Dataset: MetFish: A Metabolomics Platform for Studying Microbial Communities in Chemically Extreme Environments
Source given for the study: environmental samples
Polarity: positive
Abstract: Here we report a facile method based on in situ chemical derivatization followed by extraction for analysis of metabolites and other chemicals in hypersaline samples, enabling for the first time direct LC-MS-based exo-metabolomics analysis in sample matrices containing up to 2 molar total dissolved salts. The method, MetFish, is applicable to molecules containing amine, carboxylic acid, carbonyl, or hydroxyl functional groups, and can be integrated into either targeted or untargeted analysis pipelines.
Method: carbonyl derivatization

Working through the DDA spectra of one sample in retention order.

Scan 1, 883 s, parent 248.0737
- Intense (> 50 %): 248.0739 [C13H14NO2S+ precursor]
- Moderate (10–50 %): 169.0886, 199.0992, 205.0556, 233.0504
- Faint (≤ 10 %): 157.0884, 168.0806 [C12H10N+ (CH4O2S lost)], 170.0920, 171.1042, 184.0758 [C12H10NO+ (CH4OS lost)], 184.1120 [C13H14N+ (O2S lost)], 185.0833, 186.0546, 198.0913 [C13H12NO+ (H2OS lost)], 200.0706, 200.1068 [C13H14NO+ (OS lost)], 202.0683 [C12H12NS+ (CH2O2 lost)], 206.0584, 215.0398, 216.0476, 220.0787, 230.0639, 234.0533
C13H14NO2S+; most likely C13H13NO2S as [M+H]+. No structure assigned.

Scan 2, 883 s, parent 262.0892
- Intense (> 50 %): 183.1043, 262.0895 [C14H16NO2S+ precursor]
- Moderate (10–50 %): 247.0661
- Faint (≤ 10 %): 89.0603, 157.0885, 169.0891, 173.0836, 182.0963 [C13H12N+ (CH4O2S lost)], 184.1076, 186.0914, 198.0916, 198.1282 [C14H16N+ (O2S lost)], 200.0705 [C12H10NO2+ (C2H6S lost)], 205.0557, 211.0997, 212.1064, 215.0938, 227.0767, 229.0554, 244.0781 [C14H14NOS+ (H2O lost)], 248.0689
Ion formula C14H16NO2S+; adduct and structure open.

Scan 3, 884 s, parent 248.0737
- Intense (> 50 %): 248.0739 [C13H14NO2S+ precursor]
- Moderate (10–50 %): 169.0886, 199.0992, 205.0556, 233.0504
- Faint (≤ 10 %): 168.0802 [C12H10N+ (CH4O2S lost)], 170.0917, 171.1038, 183.1046, 184.0757 [C12H10NO+ (CH4OS lost)], 184.1121 [C13H14N+ (O2S lost)], 185.0835, 186.0552, 198.0909 [C13H12NO+ (H2OS lost)], 200.0709, 200.1065 [C13H14NO+ (OS lost)], 202.0684 [C12H12NS+ (CH2O2 lost)], 206.0588, 215.0393, 216.0474, 220.0789, 230.0633, 234.0533
C13H14NO2S+; most likely C13H13NO2S as [M+H]+. No structure assigned.

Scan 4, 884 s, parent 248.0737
- Intense (> 50 %): 248.0739 [C13H14NO2S+ precursor]
- Moderate (10–50 %): 169.0886, 199.0992, 205.0556, 233.0505
- Faint (≤ 10 %): 168.0808 [C12H10N+ (CH4O2S lost)], 170.0920, 171.1043, 183.1040, 184.0758 [C12H10NO+ (CH4OS lost)], 184.1121 [C13H14N+ (O2S lost)], 185.0833, 186.0548, 198.0913 [C13H12NO+ (H2OS lost)], 200.0707, 200.1068 [C13H14NO+ (OS lost)], 202.0684 [C12H12NS+ (CH2O2 lost)], 206.0587, 215.0398, 220.0794, 230.0627 [C13H12NOS+ (H2O lost)], 234.0533
Ion formula C13H14NO2S+; adduct and structure open.

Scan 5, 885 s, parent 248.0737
- Intense (> 50 %): 248.0738 [C13H14NO2S+ precursor]
- Moderate (10–50 %): 169.0885, 199.0992, 205.0555, 233.0503
- Faint (≤ 10 %): 168.0801 [C12H10N+ (CH4O2S lost)], 170.0917, 171.1044, 183.1044, 184.0759 [C12H10NO+ (CH4OS lost)], 184.1116 [C13H14N+ (O2S lost)], 185.0839, 186.0546 [C11H8NO2+ (C2H6S lost)], 188.0524, 198.0912 [C13H12NO+ (H2OS lost)], 200.0703, 200.1068 [C13H14NO+ (OS lost)], 202.0684 [C12H12NS+ (CH2O2 lost)], 206.0586, 215.0394, 216.0481, 230.0631, 234.0530
C13H14NO2S+; most likely C13H13NO2S as [M+H]+. No structure assigned.

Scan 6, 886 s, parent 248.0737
- Intense (> 50 %): 248.0738 [C13H14NO2S+ precursor]
- Moderate (10–50 %): 169.0885, 205.0556, 233.0504
- Faint (≤ 10 %): 168.0804 [C12H10N+ (CH4O2S lost)], 170.0918, 171.1040, 183.1036, 184.0758 [C12H10NO+ (CH4OS lost)], 184.1119 [C13H14N+ (O2S lost)], 185.0834, 186.0551, 198.0909 [C13H12NO+ (H2OS lost)], 199.0991, 200.1069 [C13H14NO+ (OS lost)], 202.0682 [C12H12NS+ (CH2O2 lost)], 206.0585, 215.0400, 216.0473, 220.0791, 230.0630, 234.0528
Ion formula C13H14NO2S+; adduct and structure open.

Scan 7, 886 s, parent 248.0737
- Intense (> 50 %): 248.0738 [C13H14NO2S+ precursor]
- Moderate (10–50 %): 169.0886, 199.0992, 205.0556, 233.0503
- Faint (≤ 10 %): 168.0807 [C12H10N+ (CH4O2S lost)], 170.0918, 171.1040, 183.1041, 184.0755 [C12H10NO+ (CH4OS lost)], 184.1118 [C13H14N+ (O2S lost)], 185.0837, 186.0546, 198.0908 [C13H12NO+ (H2OS lost)], 200.0706, 200.1065 [C13H14NO+ (OS lost)], 202.0683 [C12H12NS+ (CH2O2 lost)], 206.0593, 215.0402, 220.0798, 230.0632, 234.0543
C13H14NO2S+; most likely C13H13NO2S as [M+H]+. No structure assigned.

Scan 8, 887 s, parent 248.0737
- Intense (> 50 %): 248.0739 [C13H14NO2S+ precursor]
- Moderate (10–50 %): 169.0885, 199.0992, 205.0556, 233.0504
- Faint (≤ 10 %): 168.0802 [C12H10N+ (CH4O2S lost)], 170.0919, 183.1040, 184.0757 [C12H10NO+ (CH4OS lost)], 184.1122 [C13H14N+ (O2S lost)], 185.0837, 186.0549 [C11H8NO2+ (C2H6S lost)], 198.0909 [C13H12NO+ (H2OS lost)], 200.0710, 200.1067 [C13H14NO+ (OS lost)], 202.0686 [C12H12NS+ (CH2O2 lost)], 206.0595, 215.0396, 216.0468, 218.0635, 220.0794, 230.0639, 234.0535
C13H14NO2S+; most likely C13H13NO2S as [M+H]+. No structure assigned.

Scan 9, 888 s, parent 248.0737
- Intense (> 50 %): 248.0738 [C13H14NO2S+ precursor]
- Moderate (10–50 %): 169.0885, 199.0992, 205.0556, 233.0504
- Faint (≤ 10 %): 157.0887, 168.0804 [C12H10N+ (CH4O2S lost)], 170.0919, 171.1046, 183.1046, 184.0756 [C12H10NO+ (CH4OS lost)], 184.1122 [C13H14N+ (O2S lost)], 185.0835, 186.0547, 198.0912 [C13H12NO+ (H2OS lost)], 200.0706, 200.1068 [C13H14NO+ (OS lost)], 202.0689 [C12H12NS+ (CH2O2 lost)], 206.0590, 215.0397, 216.0468, 220.0776, 230.0636, 234.0534
C13H14NO2S+; most likely C13H13NO2S as [M+H]+. No structure assigned.

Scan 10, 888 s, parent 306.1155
- Intense (> 50 %): 291.0920, 306.1155 [C16H20NO3S+ precursor]
- Moderate (10–50 %): 157.0885, 171.1040, 172.0755 [C11H10NO+ (C5H10O2S lost)], 218.0632 [C12H12NOS+ (C4H8O2 lost)], 236.0742
- Faint (≤ 10 %): 71.0498, 156.0801, 158.0916, 160.0759, 170.0962, 172.1090, 172.1149, 173.0786, 174.0132, 174.0913, 175.0212, 184.1115, 186.0913, 203.0397, 203.0940, 219.0656, 221.0504, 234.0581, 235.0667, 237.0779, 248.0742, 292.0957
C16H20NO3S+; most likely C16H19NO3S as [M+H]+. No structure assigned. Class: Naphthalenes.
Ranked candidates for C16H19NO3S [M+H]+: CC(=O)CCS(=O)(=O)c1cccc2c(N(C)C)cccc12 (in silico) (0.22); none of these (0.78)

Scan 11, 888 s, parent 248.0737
- Intense (> 50 %): 248.0738 [C13H14NO2S+ precursor]
- Moderate (10–50 %): 169.0886, 199.0992, 205.0556, 233.0505
- Faint (≤ 10 %): 168.0805 [C12H10N+ (CH4O2S lost)], 170.0923, 171.1044, 183.1040, 184.0755 [C12H10NO+ (CH4OS lost)], 184.1117 [C13H14N+ (O2S lost)], 185.0836, 186.0543 [C11H8NO2+ (C2H6S lost)], 198.0919 [C13H12NO+ (H2OS lost)], 200.0704, 200.1066 [C13H14NO+ (OS lost)], 202.0681 [C12H12NS+ (CH2O2 lost)], 206.0594, 215.0396, 216.0470, 220.0790, 230.0635, 234.0531
Ion formula C13H14NO2S+; adduct and structure open.

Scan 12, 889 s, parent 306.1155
- Intense (> 50 %): 291.0923, 306.1156 [C16H20NO3S+ precursor]
- Moderate (10–50 %): 157.0886, 170.0961, 171.1042, 172.0756 [C11H10NO+ (C5H10O2S lost)], 218.0633 [C12H12NOS+ (C4H8O2 lost)], 236.0744
- Faint (≤ 10 %): 71.0496, 158.0919, 172.1057, 173.0794, 174.0137, 174.0916, 184.1114, 186.0915, 203.0941, 221.0493, 234.0582, 235.0654, 237.0778, 248.0738, 292.0949
C16H20NO3S+; most likely C16H19NO3S as [M+H]+. No structure assigned. Class: Naphthalenes.
Ranked candidates for C16H19NO3S [M+H]+: CC(=O)CCS(=O)(=O)c1cccc2c(N(C)C)cccc12 (in silico) (0.22); none of these (0.78)

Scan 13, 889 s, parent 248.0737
- Intense (> 50 %): 248.0738 [C13H14NO2S+ precursor]
- Moderate (10–50 %): 169.0885, 199.0990, 205.0555, 233.0505
- Faint (≤ 10 %): 168.0811, 170.0918, 171.1043, 183.1036, 184.0757 [C12H10NO+ (CH4OS lost)], 184.1118 [C13H14N+ (O2S lost)], 185.0836, 186.0544, 198.0914 [C13H12NO+ (H2OS lost)], 200.0706, 200.1067 [C13H14NO+ (OS lost)], 202.0683 [C12H12NS+ (CH2O2 lost)], 206.0593, 215.0388, 216.0463, 220.0777, 230.0633 [C13H12NOS+ (H2O lost)], 234.0536
C13H14NO2S+; most likely C13H13NO2S as [M+H]+. No structure assigned.

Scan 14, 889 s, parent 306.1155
- Intense (> 50 %): 291.0923, 306.1158 [C16H20NO3S+ precursor]
- Moderate (10–50 %): 157.0885, 171.1041, 172.0757 [C11H10NO+ (C5H10O2S lost)], 218.0634 [C12H12NOS+ (C4H8O2 lost)], 236.0743
- Faint (≤ 10 %): 71.0498, 158.0921, 170.0965, 172.1078, 173.0792, 174.0137, 174.0916, 186.0914, 203.0396, 219.0672, 221.0502, 235.0658, 237.0762, 248.0740, 292.0951
C16H20NO3S+; most likely C16H19NO3S as [M+H]+. No structure assigned. Class: Naphthalenes.
Ranked candidates for C16H19NO3S [M+H]+: CC(=O)CCS(=O)(=O)c1cccc2c(N(C)C)cccc12 (in silico) (0.22); none of these (0.78)

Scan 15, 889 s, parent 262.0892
- Intense (> 50 %): 183.1043, 262.0895 [C14H16NO2S+ precursor]
- Moderate (10–50 %): 247.0659
- Faint (≤ 10 %): 71.0862, 89.0602, 172.0747, 173.0835, 182.0961 [C13H12N+ (CH4O2S lost)], 184.1078, 186.0916, 198.1278 [C14H16N+ (O2S lost)], 200.0702 [C12H10NO2+ (C2H6S lost)], 205.0552, 211.0993, 212.1069, 215.0940, 217.0555, 218.0627, 227.0762, 229.0553, 244.0793 [C14H14NOS+ (H2O lost)], 248.0691
Ion formula C14H16NO2S+; adduct and structure open.

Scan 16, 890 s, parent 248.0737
- Intense (> 50 %): 248.0738 [C13H14NO2S+ precursor]
- Moderate (10–50 %): 169.0885, 199.0992, 205.0556, 233.0504
- Faint (≤ 10 %): 157.0885, 168.0809 [C12H10N+ (CH4O2S lost)], 170.0919, 183.1042, 184.0760 [C12H10NO+ (CH4OS lost)], 184.1116 [C13H14N+ (O2S lost)], 185.0836, 186.0550 [C11H8NO2+ (C2H6S lost)], 198.0919 [C13H12NO+ (H2OS lost)], 200.0705, 200.1063 [C13H14NO+ (OS lost)], 202.0681 [C12H12NS+ (CH2O2 lost)], 206.0590, 215.0403, 216.0469, 230.0631, 234.0531
Ion formula C13H14NO2S+; adduct and structure open.

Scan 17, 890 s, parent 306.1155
- Intense (> 50 %): 291.0922, 306.1156 [C16H20NO3S+ precursor]
- Moderate (10–50 %): 157.0886, 171.1041, 172.0756 [C11H10NO+ (C5H10O2S lost)], 218.0634 [C12H12NOS+ (C4H8O2 lost)], 236.0743
- Faint (≤ 10 %): 71.0497, 158.0918, 170.0964, 172.1067, 172.1170, 173.0793, 174.0133, 174.0913, 184.1120, 186.0914, 203.0399, 203.0939, 219.0665, 221.0502, 234.0582, 235.0654, 237.0772, 248.0734, 292.0956
C16H20NO3S+; most likely C16H19NO3S as [M+H]+. No structure assigned. Class: Naphthalenes.
Ranked candidates for C16H19NO3S [M+H]+: CC(=O)CCS(=O)(=O)c1cccc2c(N(C)C)cccc12 (in silico) (0.22); none of these (0.78)

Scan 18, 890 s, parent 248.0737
- Intense (> 50 %): 248.0738 [C13H14NO2S+ precursor]
- Moderate (10–50 %): 169.0885, 199.0991, 205.0556, 233.0504
- Faint (≤ 10 %): 157.0880, 168.0807 [C12H10N+ (CH4O2S lost)], 170.0919, 183.1035, 184.0756 [C12H10NO+ (CH4OS lost)], 184.1121 [C13H14N+ (O2S lost)], 185.0832, 186.0549, 198.0914 [C13H12NO+ (H2OS lost)], 200.0710 [C12H10NO2+ (CH4S lost)], 200.1066 [C13H14NO+ (OS lost)], 202.0685 [C12H12NS+ (CH2O2 lost)], 206.0589, 215.0387, 216.0466, 230.0629, 234.0539
Ion formula C13H14NO2S+; adduct and structure open.
